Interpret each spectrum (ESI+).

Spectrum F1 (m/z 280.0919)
60.081|27 <C3H10N+ protonated trimethylamine>,71.073|28,86.096|248 <C5H12N+>,104.107|903 <C5H14NO+ choline>,221.018|1000 <C5H11NaO6P+ (piece *CCOP(=O)([O-])OCC(O)CO)>,280.092|790 <C8H20NNaO6P+ (precursor)>
Result: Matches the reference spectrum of Glycero-3-phosphocholine. Formula C8H20NO6P, ion [M+Na]+, structure P(=O)([O-])(OCC[N+](C)(C)C)OCC(O)CO. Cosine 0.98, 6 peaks. Observed at 0.3 min.

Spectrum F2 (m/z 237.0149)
56.050|62,56.965|28,60.045|91,61.011|564 <C2H5S+>,70.065|28,86.006|153 <C3H4NS+>,93.070|25,95.085|23,104.053|85,120.081|466,131.001|45,132.987|101,133.032|41,143.082|31,149.012|65,150.058|94,152.016|354 <C7H6NOS+ (C3H3NS lost)>,164.016|22,177.012|708 <C8H5N2OS+ (C2H4S lost)>,191.027|72 <C9H7N2OS+ (CH2S lost)>,193.973|116,237.015|1000 <C10H9N2OS2+ (precursor)>
Result: Ion C10H9N2OS2+, likely [M+H]+ of C10H8N2OS2; structure open. Observed at 0.4 min.
Chance of each structure for C10H8N2OS2 [M+H]+: 39% 2-(4,5-dihydro-1,3-thiazol-2-yl)-1,3-benzothiazol-6-ol, Oc1ccc2nc(C3=NCCS3)sc2c1; 7% 2-(4,5-dihydro-1,3-thiazol-2-yl)-1,2-benzothiazol-3-one, O=c1c2ccccc2sn1C1=NCCS1; 4% 2-(4,5-dihydro-1,3-thiazol-2-yl)-1,3-benzothiazol-4-ol, Oc1cccc2sc(C3=NCCS3)nc12; 50% not listed

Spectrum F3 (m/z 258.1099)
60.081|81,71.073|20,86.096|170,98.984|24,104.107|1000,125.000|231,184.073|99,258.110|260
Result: No annotation. Observed at 0.3 min.

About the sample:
Organism: Mus musculus
MS platform: Q Exactive
Material: stomach tissue
Method: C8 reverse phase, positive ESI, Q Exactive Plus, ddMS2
Stomach position: right
Time: 89 days
Health: uninfected
Title: Mice GIMap Stomach Positive
